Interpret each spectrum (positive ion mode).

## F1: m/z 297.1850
major, over 20%: 145.1018 [C11H13+]	195.1181 [C15H15+]	236.1555 [C18H20+•]	209.1329 [C16H17+ (C4H8O2 lost)]	181.1024 [C14H13+]	237.1622	183.1174 [C14H15+]	251.1793 [C19H23+ (CH2O2 lost)]	297.1817	282.1593
moderate, 5 to 20%: 169.1005 [C13H13+]	196.1252 [C15H16+•]	221.1325 [C17H17+ (C3H8O2 lost)]	131.0864 [C10H11+]
Which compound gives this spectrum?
The ion is C20H25O2+. tR 2.5 min.

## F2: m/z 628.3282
major, over 20%: 415.2176	284.1235	186.1245 [C8H16N3O2+]	155.0824 [C7H11N2O2+]	243.1328	416.2191
moderate, 5 to 20%: 187.0714 [C7H11N2O4+]	256.1282	127.0870 [C6H11N2O+]	302.1365	132.1037	214.1189 [C9H16N3O3+]	285.1267	141.1051
What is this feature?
Likely formula C27H45N7O10 ([M+H]+, ion C27H46N7O10+). tR 1.9 min.
Ranked candidates for C27H45N7O10 [M+H]+: CCC(C)C(NC(=O)C(CCC(=O)O)NC(=O)CNC(=O)C1CCCN1C(=O)C(NC(=O)C(N)CC(N)=O)C(C)C)C(=O)O (in silico) (8%) | CC(C)CC(NC(=O)C(CCC(=O)O)NC(=O)CNC(=O)C1CCCN1C(=O)C(NC(=O)C(N)CC(N)=O)C(C)C)C(=O)O (in silico) (3%) | not listed (89%)

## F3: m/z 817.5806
major, over 20%: 355.2636 [C24H35O2+]	373.2739 [C24H37O3+]	356.2668
moderate, 5 to 20%: 353.2479 [C24H33O2+]	371.2579 [C24H35O3+]	374.2768	391.2830 [C24H39O4+]	337.2524 [C24H33O+]	389.2682 [C24H37O4+]	159.1178 [C12H15+]	354.2507	407.2786 [C24H39O5+]	335.2372 [C24H31O+]
minor, up to 5%: 343.2628 [C23H35O2+]
Identity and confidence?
The ion is C48H81O10+. Likely class: Steroids and steroid derivatives. tR 2.6 min.

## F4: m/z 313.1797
major, over 20%: 211.1115 [C15H15O+]	267.1747 [C19H23O+ (CH2O2 lost)]	195.1175 [C15H15+]	169.1009 [C13H13+]	225.1279 [C16H17O+ (C4H8O2 lost)]	197.0961 [C14H13O+]	145.1013 [C11H13+]	187.1125 [C13H15O+]	183.1165 [C14H15+]	173.0973 [C12H13O+]
moderate, 5 to 20%: 155.0849 [C12H11+]	212.1161	182.1085 [C14H14+•]	209.1329 [C16H17+]
Best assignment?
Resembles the [M+H-H2O]+ spectrum of 9-hydroxy-1,4a-dimethyl-7-propan-2-yl-2,3,4,9,10,10a-hexahydrophenanthrene-1-carboxylic acid (CC(C)c1ccc2c(c1)C(O)CC1C(C)(C(=O)O)CCCC21C, m/z 299.2006); the precursor differs by +O -H2. That gives C20H25O3+. The link is tentative. tR 2.3 min.

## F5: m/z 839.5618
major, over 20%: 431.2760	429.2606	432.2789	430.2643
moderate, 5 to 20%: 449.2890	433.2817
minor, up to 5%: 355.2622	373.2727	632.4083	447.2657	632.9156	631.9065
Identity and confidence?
The ion is C48H80NaO10+. Likely class: Steroids and steroid derivatives. tR 2.6 min.

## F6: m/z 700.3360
major, over 20%: 180.1027 [C10H14NO2+]	410.1735	287.1048	303.1704 [C17H23N2O3+]	285.1591	575.2498	411.1770
moderate, 5 to 20%: 285.0903	273.0923	576.2527	243.1490 [C15H19N2O+]	181.1070	451.1725 [C25H27N2O4S+]	577.2571
What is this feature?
Likely formula C35H49N5O8S ([M+H]+, ion C35H50N5O8S+). Likely class: Tetrapyrroles and derivatives. tR 2.3 min.
Ranked candidates for C35H49N5O8S [M+H]+: CCC1=C(C)C(Cc2[nH]c(Cc3[nH]c(CC4NC(=O)C(C)=C4CC)c(C)c3CCC(=O)O)c(CCC(=O)NCCS(=O)(=O)O)c2C)NC1=O (in silico) (6%) | CCC1=C(C)C(Cc2[nH]c(Cc3[nH]c(CC4NC(=O)C(C)=C4CC)c(C)c3CCC(=O)NCCS(=O)(=O)O)c(CCC(=O)O)c2C)NC1=O (in silico) (5%) | not listed (89%)

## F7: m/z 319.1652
major, over 20%: 148.0764 [C9H10NO+]	166.0878 [C9H12NO2+]	194.0815 [C10H12NO3+]	134.0613 [C8H8NO+]
moderate, 5 to 20%: 176.0713 [C10H10NO2+]	108.0796	136.0784	106.0652 [C7H8N+]	150.0920 [C9H12NO+]	135.0665	149.0822	178.0867 [C10H12NO2+]	196.0961 [C10H14NO3+]	105.0683
What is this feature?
Likely formula C17H22N2O4 ([M+H]+, ion C17H23N2O4+). tR 2.2 min.

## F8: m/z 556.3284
major, over 20%: 395.2931 [C27H39O2+]	504.3086	269.1903 [C19H25O+]	159.1177 [C12H15+]	253.1953 [C19H25+]	502.2937 [C26H46O7S+•]	367.2974	377.2823 [C27H37O+]	379.3004 [C27H39O+]	271.2057 [C19H27O+]	126.0217 [C2H8NO3S+]	201.1628 [C15H21+]	520.3058	227.1805 [C17H23+]
Best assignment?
The ion is C29H50NO7S+. Likely class: Steroids and steroid derivatives. tR 2.3 min.

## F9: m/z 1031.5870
major, over 20%: 480.2775	462.2671	481.2792
moderate, 5 to 20%: 126.0225 [C2H8NO3S+]	498.2861	463.2701	337.2515	478.2606	482.2786	355.2618	496.2717
minor, up to 5%: 516.2979	514.2838	1031.5837 [precursor]
What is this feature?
The ion is C52H91N2O14S2+. Likely class: Steroids and steroid derivatives. tR 2.1 min.
Ranked candidates for C26H45NO7S [2M+H]+: taurohyocholic acid, CC(CCC(=O)NCCS(=O)(=O)O)C1CCC2C3C(O)C(O)C4CC(O)CCC4(C)C3CCC12C (30%) | not listed (70%)

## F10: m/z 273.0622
major, over 20%: 202.0622 [C10H8N3O2+ (C2HNO2 lost)]	246.0512 [C11H8N3O4+ (HCN lost)]	228.0403 [C11H6N3O3+ (CH3NO lost)]	273.0612 [precursor]
moderate, 5 to 20%: 203.0644	105.0700	230.0520	160.0412	229.0432	247.0534	104.0498 [C7H6N+]	147.0568 [C8H7N2O+]	91.0523	148.0402 [C8H6NO2+]
Annotation?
Likely formula C12H8N4O4 ([M+H]+, ion C12H9N4O4+). Likely class: Pteridines and derivatives. tR 1.9 min.
Ranked candidates for C12H8N4O4 [M+H]+: 10-methyl-2,4-dioxobenzo[g]pteridine-7-carboxylic acid, Cn1c2nc(=O)[nH]c(=O)c-2nc2cc(C(=O)O)ccc21 (25%) | 7-methyl-2,4-dioxo-1H-benzo[g]pteridine-8-carboxylic acid, Cc1cc2nc3c(=O)[nH]c(=O)[nH]c3nc2cc1C(=O)O (18%) | 8-methyl-2,4-dioxo-1H-benzo[g]pteridine-7-carboxylic acid, Cc1cc2nc3[nH]c(=O)[nH]c(=O)c3nc2cc1C(=O)O (11%) | 4-(2,6-dioxo-3,5-dihydropurin-8-yl)benzoic acid, O=C1NC(=O)C2N=C(c3ccc(C(=O)O)cc3)N=C2N1 (5%) | not listed (41%)

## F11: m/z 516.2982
major, over 20%: 126.0228 [C2H8NO3S+]	337.2524 [C24H33O+]	462.2654	161.1330 [C12H17+]	159.1180 [C12H15+]	208.0643 [C7H14NO4S+]	319.2422 [C24H31+]	355.2620 [C24H35O2+]
moderate, 5 to 20%: 199.1485 [C15H19+]	338.2556	480.2754 [C26H42NO5S+ (2 H2O lost)]	147.1171 [C11H15+]	213.1642 [C16H21+]	463.2686
What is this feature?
The ion is C26H46NO7S+. Likely class: Steroids and steroid derivatives. tR 2.1 min.

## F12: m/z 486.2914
major, over 20%: 215.1396 [C10H19N2O3+]	157.0989 [C7H13N2O2+]
moderate, 5 to 20%: 185.1288 [C9H17N2O2+]	302.1703	185.0936 [C8H13N2O3+]	216.1395 [C14H18NO+]	86.0970 [C5H12N+]	157.1352 [C8H17N2O+]	169.1343 [C9H17N2O+]	167.0839	207.1123 [C11H15N2O2+]	284.1591
minor, up to 5%: 159.0775 [C6H11N2O3+]	186.1335
Best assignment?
Likely formula C22H39N5O7 ([M+H]+, ion C22H40N5O7+). Likely class: Polypeptides. tR 1.8 min.
Ranked candidates for C22H39N5O7 [M+H]+: CC(C)CC(N)C(=O)NC(C)C(=O)NC(CO)C(=O)N1CCCC1C(=O)NC(C(=O)O)C(C)C (in silico) (9%) | CC(C)CC(NC(=O)C(C)N)C(=O)NC(CO)C(=O)N1CCCC1C(=O)NC(C(=O)O)C(C)C (in silico) (3%) | not listed (88%)

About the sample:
Organism: Mus musculus
Mass spectrometer: impact
Study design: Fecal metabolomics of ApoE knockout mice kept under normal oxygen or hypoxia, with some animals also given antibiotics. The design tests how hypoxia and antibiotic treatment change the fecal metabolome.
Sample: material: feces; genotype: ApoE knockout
Dataset: ApoE-Knockout Mice Hypoxia Antibiotics
Keywords: Fecal, Mouse, Hypoxia
Accession: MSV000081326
